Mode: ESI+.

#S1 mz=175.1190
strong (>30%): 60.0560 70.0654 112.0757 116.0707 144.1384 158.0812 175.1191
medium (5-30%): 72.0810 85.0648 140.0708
The ion is C6H15N4O2+. Likely class: Carboxylic acids and derivatives. Confidence 1.00. RT 14 s.
Peak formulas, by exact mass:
- 70.0654 C4H8N+
- 72.0810 C4H10N+
- 116.0707 C5H10NO2+ (CH5N3 lost)
- 175.1191 C6H15N4O2+ precursor

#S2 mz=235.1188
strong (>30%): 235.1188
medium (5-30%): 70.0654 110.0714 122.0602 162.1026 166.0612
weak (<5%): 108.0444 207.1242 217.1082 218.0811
The ion is C11H15N4O2+. Likely class: Carboxylic acids and derivatives. Confidence 1.00. RT 20 s.
Peak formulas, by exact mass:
- 70.0654 C4H8N+
- 108.0444 C6H6NO+
- 110.0714 C5H8N3+
- 122.0602 C7H8NO+
- 162.1026 C9H12N3+ (C2H3NO2 lost)
- 166.0612 C7H8N3O2+ (C4H7N lost)
- 207.1242 C10H15N4O+ (CO lost)
- 217.1082 C11H13N4O+ (H2O lost)
- 235.1188 C11H15N4O2+ precursor

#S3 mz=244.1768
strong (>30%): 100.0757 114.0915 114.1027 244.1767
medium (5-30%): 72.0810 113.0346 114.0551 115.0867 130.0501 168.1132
Ion formula probably C10H22N5O2+. Confidence 0.58. RT 21 s.
Peak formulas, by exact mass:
- 72.0810 C4H10N+
- 100.0757 C5H10NO+
- 113.0346 C4H5N2O2+
- 114.0551 C5H8NO2+
- 114.0915 C6H12NO+
- 114.1027 C5H12N3+
- 115.0867 C5H11N2O+
- 168.1132 C8H14N3O+ (C2H8N2O lost)
- 244.1767 C10H22N5O2+ precursor

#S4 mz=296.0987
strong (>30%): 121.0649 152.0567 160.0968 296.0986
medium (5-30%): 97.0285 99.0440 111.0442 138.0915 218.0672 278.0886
Ion formula probably C11H14N5O5+. Confidence 0.52. RT 21 s.
Peak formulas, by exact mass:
- 97.0285 C5H5O2+
- 99.0440 C5H7O2+
- 111.0442 C6H7O2+
- 121.0649 C8H9O+
- 138.0915 C8H12NO+
- 152.0567 C5H6N5O+
- 218.0672 C9H8N5O2+ (C2H6O3 lost)
- 278.0886 C11H12N5O4+ (H2O lost)
- 296.0986 C11H14N5O5+ precursor
Chance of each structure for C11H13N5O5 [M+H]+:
- Nc1nc2c(ncn2C2OC3(CO)COC2C3O)c(=O)[nH]1: 0.07
- Nc1ncnc2c1nc1n2C2(CO1)OC(CO)C(O)C2O: 0.03
- something else: 0.90

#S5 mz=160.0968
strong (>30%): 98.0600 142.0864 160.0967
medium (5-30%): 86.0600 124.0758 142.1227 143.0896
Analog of N-methyldeoxynojirimycin (CN1CC(O)C(O)C(O)C1CO); mass difference -18.0106, -H2O. Ion formula C7H14NO3+. The link is tentative. May be an in-source fragment of S4. RT 21 s.
Peak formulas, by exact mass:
- 86.0600 C4H8NO+ (C3H6O2 lost)
- 98.0600 C5H8NO+ (C2H6O2 lost)
- 124.0758 C7H10NO+ (2 H2O lost)
- 142.0864 C7H12NO2+ (H2O lost)
- 160.0967 C7H14NO3+ precursor

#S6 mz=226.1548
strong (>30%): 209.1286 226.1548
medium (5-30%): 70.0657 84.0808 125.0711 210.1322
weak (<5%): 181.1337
Ion C11H20N3O2+, likely [M+H]+ of C11H19N3O2; structure open. Likely class: Carboxylic acids and derivatives. Confidence 0.97. RT 22 s.
Peak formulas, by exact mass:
- 70.0657 C4H8N+
- 84.0808 C5H10N+
- 125.0711 C6H9N2O+
- 181.1337 C10H17N2O+ (CH3NO lost)
- 209.1286 C11H17N2O2+ (NH3 lost)
- 226.1548 C11H20N3O2+ precursor
Chance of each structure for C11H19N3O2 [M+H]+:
- NCCCCC1NC(=O)C2CCCN2C1=O: 0.40
- something else: 0.60

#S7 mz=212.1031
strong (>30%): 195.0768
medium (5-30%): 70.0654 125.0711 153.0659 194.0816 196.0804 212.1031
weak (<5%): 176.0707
The ion is C9H14N3O3+. Likely class: Carboxylic acids and derivatives. Confidence 1.00. RT 22 s.
Peak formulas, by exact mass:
- 70.0654 C4H8N+
- 125.0711 C6H9N2O+ (C3H5NO2 lost)
- 153.0659 C7H9N2O2+ (C2H5NO lost)
- 195.0768 C9H11N2O3+ (NH3 lost)
- 212.1031 C9H14N3O3+ precursor

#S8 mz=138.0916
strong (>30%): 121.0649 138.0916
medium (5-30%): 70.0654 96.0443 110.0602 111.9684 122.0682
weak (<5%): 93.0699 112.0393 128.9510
Ion C8H12NO+, likely [M+H]+ of C8H11NO; structure open. Confidence 0.96. RT 23 s.
Peak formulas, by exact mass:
- 70.0654 C4H8N+ (C4H4O lost)
- 93.0699 C7H9+ (CH3NO lost)
- 96.0443 C5H6NO+ (C3H6 lost)
- 110.0602 C6H8NO+ (C2H4 lost)
- 121.0649 C8H9O+ (NH3 lost)
- 138.0916 C8H12NO+ precursor
Chance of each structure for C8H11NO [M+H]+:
- Tyramine, NCCc1ccc(O)cc1: 0.22
- 4-(1-Aminoethyl)phenol, CC(N)c1ccc(O)cc1: 0.04
- m-Tyramine, NCCc1cccc(O)c1: 0.03
- something else: 0.71

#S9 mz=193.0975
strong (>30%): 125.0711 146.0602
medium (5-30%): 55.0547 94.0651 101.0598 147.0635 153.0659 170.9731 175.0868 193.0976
The ion is C10H13N2O2+. Confidence 0.99. RT 23 s.
Peak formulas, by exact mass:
- 55.0547 C4H7+
- 94.0651 C6H8N+ (C4H5NO2 lost)
- 101.0598 C5H9O2+ (C5H4N2 lost)
- 125.0711 C6H9N2O+ (C4H4O lost)
- 146.0602 C9H8NO+ (CH5NO lost)
- 153.0659 C7H9N2O2+ (C3H4 lost)
- 175.0868 C10H11N2O+ (H2O lost)
- 193.0976 C10H13N2O2+ precursor

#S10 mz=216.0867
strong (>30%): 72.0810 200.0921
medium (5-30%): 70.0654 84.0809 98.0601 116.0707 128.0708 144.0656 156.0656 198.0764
Ion C9H14NO5+, likely [M+H]+ of C9H13NO5; structure open. Confidence 0.84. RT 25 s.
Peak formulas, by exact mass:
- 70.0654 C4H8N+
- 72.0810 C4H10N+
- 84.0809 C5H10N+
- 98.0601 C5H8NO+
- 116.0707 C5H10NO2+
- 128.0708 C6H10NO2+ (C3H4O3 lost)
- 144.0656 C6H10NO3+ (C3H4O2 lost)
- 156.0656 C7H10NO3+ (C2H4O2 lost)
- 198.0764 C9H12NO4+ (H2O lost)

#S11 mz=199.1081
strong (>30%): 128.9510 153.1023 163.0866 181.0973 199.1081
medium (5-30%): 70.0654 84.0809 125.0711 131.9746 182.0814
Ion formula probably C9H15N2O3+. Confidence 0.77. RT 26 s.
Peak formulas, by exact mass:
- 70.0654 C4H8N+
- 84.0809 C5H10N+
- 125.0711 C6H9N2O+ (C3H6O2 lost)
- 153.1023 C8H13N2O+ (CH2O2 lost)
- 163.0866 C9H11N2O+ (2 H2O lost)
- 181.0973 C9H13N2O2+ (H2O lost)
- 182.0814 C9H12NO3+ (NH3 lost)
- 199.1081 C9H15N2O3+ precursor

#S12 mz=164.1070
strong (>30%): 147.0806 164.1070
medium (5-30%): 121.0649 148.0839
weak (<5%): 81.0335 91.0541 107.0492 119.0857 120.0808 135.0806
The ion is C10H14NO+. Likely class: Tetrahydroisoquinolines. Confidence 1.00. RT 26 s.
Peak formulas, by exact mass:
- 81.0335 C5H5O+ (C5H9N lost)
- 91.0541 C7H7+ (C3H7NO lost)
- 107.0492 C7H7O+ (C3H7N lost)
- 119.0857 C9H11+ (CH3NO lost)
- 120.0808 C8H10N+ (C2H4O lost)
- 121.0649 C8H9O+ (C2H5N lost)
- 135.0806 C9H11O+ (CH3N lost)
- 147.0806 C10H11O+ (NH3 lost)
- 164.1070 C10H14NO+ precursor

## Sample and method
Organism: Homo sapiens
MS platform: Q Exactive
Sample metadata: clinical group: schizophrenia; material: stool; method: positive mode, Q Exactive
Project: Schizophrenia and aging study
MassIVE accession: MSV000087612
